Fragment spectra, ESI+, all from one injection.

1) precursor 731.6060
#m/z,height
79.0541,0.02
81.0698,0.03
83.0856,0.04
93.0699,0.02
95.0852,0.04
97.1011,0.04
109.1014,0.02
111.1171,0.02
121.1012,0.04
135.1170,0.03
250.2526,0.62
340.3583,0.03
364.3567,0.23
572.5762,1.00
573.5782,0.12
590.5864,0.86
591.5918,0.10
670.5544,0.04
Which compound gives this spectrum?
The ion is C41H84N2O6P+. Elutes at 16.2 min. Energy setting: 30.
Assigned peaks: m/z 590.5864 C39H76NO2+; m/z 572.5762 C39H74NO+; m/z 364.3567 C24H46NO+; m/z 250.2526 C17H32N+; m/z 97.1011 C7H13+; m/z 95.0852 C7H11+

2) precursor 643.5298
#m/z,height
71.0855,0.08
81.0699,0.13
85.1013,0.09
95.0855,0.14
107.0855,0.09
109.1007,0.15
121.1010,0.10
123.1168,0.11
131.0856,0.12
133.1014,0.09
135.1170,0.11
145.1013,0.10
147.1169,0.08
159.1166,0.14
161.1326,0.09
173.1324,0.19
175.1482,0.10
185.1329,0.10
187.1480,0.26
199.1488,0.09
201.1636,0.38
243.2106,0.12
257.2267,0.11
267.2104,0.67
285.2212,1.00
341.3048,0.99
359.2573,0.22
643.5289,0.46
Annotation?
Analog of DG 40:6; mass difference -26.0157, -C2H2. Ion C41H71O5+, neutral C41H70O5. Probably C2H2 fewer; the site is not known. Treat the relationship as a lead only. Elutes at 16.2 min. Energy setting: 30.
Assigned peaks: m/z 643.5289 C41H71O5+ precursor; m/z 359.2573 C23H35O3+; m/z 341.3048 C21H41O3+; m/z 285.2212 C20H29O+; m/z 267.2104 C20H27+; m/z 257.2267 C19H29+; m/z 243.2106 C18H27+; m/z 201.1636 C15H21+; m/z 187.1480 C14H19+; m/z 185.1329 C14H17+; m/z 175.1482 C13H19+; m/z 173.1324 C13H17+; m/z 161.1326 C12H17+; m/z 159.1166 C12H15+; m/z 147.1169 C11H15+; m/z 145.1013 C11H13+; m/z 135.1170 C10H15+; m/z 133.1014 C10H13+; m/z 131.0856 C10H11+; m/z 123.1168 C9H15+; m/z 121.1010 C9H13+; m/z 109.1007 C8H13+; m/z 107.0855 C8H11+; m/z 95.0855 C7H11+; m/z 71.0855 C5H11+

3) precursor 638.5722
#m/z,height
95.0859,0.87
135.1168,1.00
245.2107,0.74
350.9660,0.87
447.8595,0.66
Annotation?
Unknown. Elutes at 16.2 min. Energy setting: 30.

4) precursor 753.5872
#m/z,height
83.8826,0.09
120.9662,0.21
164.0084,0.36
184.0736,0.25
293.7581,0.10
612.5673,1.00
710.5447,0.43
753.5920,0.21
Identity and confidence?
The ion is C41H83N2NaO6P+. Elutes at 16.3 min. Energy setting: 30.
Assigned peaks: m/z 753.5920 C41H83N2NaO6P+ precursor; m/z 710.5447 C39H78NNaO6P+ loss of C2H5N; m/z 612.5673 C39H75NNaO2+; m/z 164.0084 C2H8NNaO4P+

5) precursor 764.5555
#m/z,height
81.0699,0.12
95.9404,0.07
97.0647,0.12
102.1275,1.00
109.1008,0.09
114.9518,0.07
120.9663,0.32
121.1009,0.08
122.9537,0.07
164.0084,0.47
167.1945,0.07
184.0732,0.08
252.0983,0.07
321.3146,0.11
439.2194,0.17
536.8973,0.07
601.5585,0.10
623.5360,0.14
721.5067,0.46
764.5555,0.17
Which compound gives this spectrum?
The ion is C42H80NNaO7P+. Another ion of the same compound would help confirm this. Elutes at 16.3 min. Energy setting: 30.
Assigned peaks: m/z 764.5555 C42H80NNaO7P+ precursor; m/z 623.5360 C40H72NaO3+; m/z 321.3146 C22H41O+; m/z 164.0084 C2H8NNaO4P+; m/z 121.1009 C9H13+; m/z 109.1008 C8H13+; m/z 102.1275 C6H16N+; m/z 97.0647 C6H9O+; m/z 81.0699 C6H9+

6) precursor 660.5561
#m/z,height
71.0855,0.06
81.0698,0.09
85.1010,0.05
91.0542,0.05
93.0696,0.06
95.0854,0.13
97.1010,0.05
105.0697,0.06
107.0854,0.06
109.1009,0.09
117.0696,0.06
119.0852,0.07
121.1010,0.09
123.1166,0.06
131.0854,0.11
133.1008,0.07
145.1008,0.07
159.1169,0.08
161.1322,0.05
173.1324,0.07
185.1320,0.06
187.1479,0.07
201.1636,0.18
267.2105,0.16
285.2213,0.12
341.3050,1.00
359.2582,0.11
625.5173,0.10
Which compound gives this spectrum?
Fragments are those of a diacylglycerol. Mass fits DG 18:0_20:5, C41H70O5, as [M+NH4]+. Elutes at 16.3 min. Energy setting: 30.
Assigned peaks: m/z 625.5173 C41H69O4+ loss of H2O + NH3; m/z 359.2582 C23H35O3+; m/z 341.3050 C21H41O3+; m/z 285.2213 C20H29O+; m/z 267.2105 C20H27+; m/z 201.1636 C15H21+; m/z 187.1479 C14H19+; m/z 185.1320 C14H17+; m/z 173.1324 C13H17+; m/z 161.1322 C12H17+; m/z 159.1169 C12H15+; m/z 145.1008 C11H13+; m/z 133.1008 C10H13+; m/z 131.0854 C10H11+; m/z 123.1166 C9H15+; m/z 121.1010 C9H13+; m/z 119.0852 C9H11+; m/z 117.0696 C9H9+; m/z 109.1009 C8H13+; m/z 107.0854 C8H11+; m/z 105.0697 C8H9+; m/z 97.1010 C7H13+; m/z 95.0854 C7H11+; m/z 93.0696 C7H9+; m/z 91.0542 C7H7+; m/z 85.1010 C6H13+; m/z 81.0698 C6H9+; m/z 71.0855 C5H11+

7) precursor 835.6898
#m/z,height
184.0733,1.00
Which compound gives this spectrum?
The ion is C46H96N2O8P+. Elutes at 16.3 min. Energy setting: 30.
Assigned peaks: m/z 184.0733 C5H15NO4P+

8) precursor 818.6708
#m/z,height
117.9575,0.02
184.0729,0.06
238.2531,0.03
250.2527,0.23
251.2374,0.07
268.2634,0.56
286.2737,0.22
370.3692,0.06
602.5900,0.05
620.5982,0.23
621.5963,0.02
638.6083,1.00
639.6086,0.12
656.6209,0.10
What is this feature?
Lipid HexCer 40:0;O4 (C46H91NO10, [M+H]+); chains and positions are not fixed. Elutes at 16.3 min. Energy setting: 30.
Assigned peaks: m/z 638.6083 C40H80NO4+; m/z 620.5982 C40H78NO3+; m/z 286.2737 C17H36NO2+; m/z 268.2634 C17H34NO+; m/z 251.2374 C17H31O+; m/z 250.2527 C17H32N+

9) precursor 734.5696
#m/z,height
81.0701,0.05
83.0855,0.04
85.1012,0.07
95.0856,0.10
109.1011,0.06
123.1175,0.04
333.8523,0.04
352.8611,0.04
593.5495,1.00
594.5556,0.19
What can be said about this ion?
Fragments are those of a phosphatidylethanolamine. Mass fits PE 35:0, C40H80NO8P, as [M+H]+. Elutes at 16.4 min. Energy setting: 30.
Assigned peaks: m/z 593.5495 C38H73O4+; m/z 123.1175 C9H15+; m/z 109.1011 C8H13+; m/z 95.0856 C7H11+; m/z 85.1012 C6H13+; m/z 83.0855 C6H11+; m/z 81.0701 C6H9+

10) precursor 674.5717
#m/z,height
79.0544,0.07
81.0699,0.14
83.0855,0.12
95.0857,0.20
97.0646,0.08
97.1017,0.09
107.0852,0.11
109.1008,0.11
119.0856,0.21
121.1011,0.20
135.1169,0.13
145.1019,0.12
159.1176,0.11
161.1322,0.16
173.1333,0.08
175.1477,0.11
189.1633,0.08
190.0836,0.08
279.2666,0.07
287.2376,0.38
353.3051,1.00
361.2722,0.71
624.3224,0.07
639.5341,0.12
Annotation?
DG 19:1_20:4, C42H72O5, [M+NH4]+; diacylglycerol by its class-specific fragments. Elutes at 16.4 min. Energy setting: 30.
Assigned peaks: m/z 639.5341 C42H71O4+ loss of H2O + NH3; m/z 361.2722 C23H37O3+; m/z 353.3051 C22H41O3+; m/z 189.1633 C14H21+; m/z 175.1477 C13H19+; m/z 161.1322 C12H17+; m/z 135.1169 C10H15+; m/z 121.1011 C9H13+; m/z 119.0856 C9H11+; m/z 109.1008 C8H13+; m/z 107.0852 C8H11+; m/z 97.1017 C7H13+; m/z 97.0646 C6H9O+; m/z 95.0857 C7H11+; m/z 83.0855 C6H11+; m/z 81.0699 C6H9+; m/z 79.0544 C6H7+

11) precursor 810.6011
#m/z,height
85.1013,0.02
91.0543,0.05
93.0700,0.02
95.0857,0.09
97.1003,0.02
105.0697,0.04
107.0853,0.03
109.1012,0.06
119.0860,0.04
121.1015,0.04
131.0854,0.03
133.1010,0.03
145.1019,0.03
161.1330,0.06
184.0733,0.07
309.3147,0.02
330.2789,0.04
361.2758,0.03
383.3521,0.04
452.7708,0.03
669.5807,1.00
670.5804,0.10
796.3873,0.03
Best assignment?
The ion is C46H85NO8P+. Elutes at 16.4 min. Energy setting: 30.
Assigned peaks: m/z 669.5807 C44H77O4+; m/z 383.3521 C24H47O3+; m/z 184.0733 C5H15NO4P+; m/z 161.1330 C12H17+; m/z 109.1012 C8H13+; m/z 105.0697 C8H9+; m/z 95.0857 C7H11+; m/z 91.0543 C7H7+

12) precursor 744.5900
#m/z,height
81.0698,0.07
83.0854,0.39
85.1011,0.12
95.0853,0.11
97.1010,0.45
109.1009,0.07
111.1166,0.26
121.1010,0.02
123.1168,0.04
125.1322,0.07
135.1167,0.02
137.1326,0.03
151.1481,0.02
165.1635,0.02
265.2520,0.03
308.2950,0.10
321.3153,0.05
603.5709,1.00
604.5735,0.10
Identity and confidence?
The ion is C42H83NO7P+. Elutes at 16.4 min. Energy setting: 30.
Assigned peaks: m/z 603.5709 C40H75O3+; m/z 321.3153 C22H41O+; m/z 308.2950 C20H38NO+; m/z 125.1322 C9H17+; m/z 111.1166 C8H15+; m/z 109.1009 C8H13+; m/z 97.1010 C7H13+; m/z 95.0853 C7H11+; m/z 85.1011 C6H13+; m/z 83.0854 C6H11+; m/z 81.0698 C6H9+

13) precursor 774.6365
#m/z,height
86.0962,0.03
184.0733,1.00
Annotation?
Lipid PC O-36:1 (C44H88NO7P, [M+H]+); chains and positions are not fixed. Elutes at 16.4 min. Energy setting: 30.
Assigned peaks: m/z 184.0733 C5H15NO4P+

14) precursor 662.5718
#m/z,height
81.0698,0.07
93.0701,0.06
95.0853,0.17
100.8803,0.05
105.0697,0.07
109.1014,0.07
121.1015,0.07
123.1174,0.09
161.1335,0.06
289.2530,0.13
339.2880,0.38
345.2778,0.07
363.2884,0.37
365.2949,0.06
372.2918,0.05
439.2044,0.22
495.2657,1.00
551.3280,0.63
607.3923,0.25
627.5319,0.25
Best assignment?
Lipid: DG 18:1_20:3 (C41H72O5, [M+NH4]+). Elutes at 16.4 min. Energy setting: 30.
Assigned peaks: m/z 627.5319 C41H71O4+ loss of H2O + NH3; m/z 363.2884 C23H39O3+; m/z 345.2778 C23H37O2+; m/z 339.2880 C21H39O3+; m/z 123.1174 C9H15+; m/z 121.1015 C9H13+; m/z 109.1014 C8H13+; m/z 105.0697 C8H9+; m/z 95.0853 C7H11+; m/z 93.0701 C7H9+; m/z 81.0698 C6H9+

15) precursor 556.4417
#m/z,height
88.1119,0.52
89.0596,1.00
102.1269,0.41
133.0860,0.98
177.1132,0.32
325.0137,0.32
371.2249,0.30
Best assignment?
The ion is C28H62NO9+. Elutes at 16.4 min. Energy setting: 30.
Assigned peaks: m/z 133.0860 C6H13O3+; m/z 89.0596 C4H9O2+

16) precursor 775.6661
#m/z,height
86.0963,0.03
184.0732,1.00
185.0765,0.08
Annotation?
Ion C44H92N2O6P+, likely [M+H]+ of C44H91N2O6P; structure open. Elutes at 16.5 min. Energy setting: 30.
Assigned peaks: m/z 184.0732 C5H15NO4P+

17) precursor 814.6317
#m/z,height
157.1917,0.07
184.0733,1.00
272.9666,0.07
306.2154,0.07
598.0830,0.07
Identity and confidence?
Level 3: PC 38:2 | C46H88NO8P | [M+H]+. Elutes at 16.5 min. Energy setting: 30.
Assigned peaks: m/z 184.0733 C5H15NO4P+

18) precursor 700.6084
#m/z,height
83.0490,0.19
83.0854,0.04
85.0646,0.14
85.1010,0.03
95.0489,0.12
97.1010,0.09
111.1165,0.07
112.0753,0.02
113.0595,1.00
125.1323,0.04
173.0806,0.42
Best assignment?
The ion is C41H82NO7+. Elutes at 16.5 min. Energy setting: 30.
Assigned peaks: m/z 173.0806 C8H13O4+; m/z 113.0595 C6H9O2+; m/z 111.1165 C8H15+; m/z 97.1010 C7H13+; m/z 95.0489 C6H7O+; m/z 85.0646 C5H9O+; m/z 83.0854 C6H11+; m/z 83.0490 C5H7O+

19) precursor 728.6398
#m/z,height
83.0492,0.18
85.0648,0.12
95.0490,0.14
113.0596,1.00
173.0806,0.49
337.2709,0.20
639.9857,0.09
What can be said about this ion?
Ion C43H86NO7+, likely [M+NH4]+ of C43H82O7; structure open. Elutes at 16.5 min. Energy setting: 30.
Assigned peaks: m/z 173.0806 C8H13O4+; m/z 113.0596 C6H9O2+; m/z 95.0490 C6H7O+; m/z 85.0648 C5H9O+; m/z 83.0492 C5H7O+

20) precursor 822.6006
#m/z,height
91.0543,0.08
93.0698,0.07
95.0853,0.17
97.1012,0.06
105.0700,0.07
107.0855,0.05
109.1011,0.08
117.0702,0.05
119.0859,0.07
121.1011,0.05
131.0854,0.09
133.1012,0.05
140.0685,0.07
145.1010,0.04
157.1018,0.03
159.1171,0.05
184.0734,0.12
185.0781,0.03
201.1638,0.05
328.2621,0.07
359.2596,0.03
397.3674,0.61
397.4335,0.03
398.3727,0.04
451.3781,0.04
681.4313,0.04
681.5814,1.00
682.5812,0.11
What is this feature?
The ion is C47H85NO8P+. Elutes at 16.5 min. Energy setting: 30.
Assigned peaks: m/z 681.5814 C45H77O4+; m/z 397.3674 C25H49O3+; m/z 328.2621 C22H34NO+; m/z 201.1638 C15H21+; m/z 184.0734 C5H15NO4P+; m/z 159.1171 C12H15+; m/z 145.1010 C11H13+; m/z 133.1012 C10H13+; m/z 131.0854 C10H11+; m/z 121.1011 C9H13+; m/z 119.0859 C9H11+; m/z 117.0702 C9H9+; m/z 109.1011 C8H13+; m/z 107.0855 C8H11+; m/z 105.0700 C8H9+; m/z 97.1012 C7H13+; m/z 95.0853 C7H11+; m/z 93.0698 C7H9+; m/z 91.0543 C7H7+

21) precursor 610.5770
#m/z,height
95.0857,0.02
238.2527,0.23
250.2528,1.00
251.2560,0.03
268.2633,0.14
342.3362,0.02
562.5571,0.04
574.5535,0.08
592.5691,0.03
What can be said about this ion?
Lipid Cer 38:1;O3 (C38H75NO4, [M+H]+); chains and positions are not fixed. Elutes at 16.5 min. Energy setting: 30.
Assigned peaks: m/z 574.5535 C38H72NO2+ loss of 2 H2O; m/z 268.2633 C17H34NO+; m/z 250.2528 C17H32N+; m/z 238.2527 C16H32N+

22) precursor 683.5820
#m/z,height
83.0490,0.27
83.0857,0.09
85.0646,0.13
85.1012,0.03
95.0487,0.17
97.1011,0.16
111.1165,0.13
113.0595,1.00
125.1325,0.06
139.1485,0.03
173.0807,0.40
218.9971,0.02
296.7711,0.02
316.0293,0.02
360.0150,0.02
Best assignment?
Best ion formula, uncertain: C41H79O7+. Another ion of the same compound would help confirm this. Elutes at 16.5 min. Energy setting: 30.
Assigned peaks: m/z 173.0807 C8H13O4+; m/z 125.1325 C9H17+; m/z 113.0595 C6H9O2+; m/z 111.1165 C8H15+; m/z 97.1011 C7H13+; m/z 95.0487 C6H7O+; m/z 85.0646 C5H9O+; m/z 83.0857 C6H11+; m/z 83.0490 C5H7O+

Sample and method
Species: Caenorhabditis elegans
Acquired on: Thermo Orbitrap ID-X Tribrid
Sample metadata: method: positive mode lipidomics, C18; time: day 1 adult; material: whole worms (day 1 adults); medium: NGM plates with OP50, 51 mM NaCl; genotype: wild type; sample source: C.Elegans tissue
Study: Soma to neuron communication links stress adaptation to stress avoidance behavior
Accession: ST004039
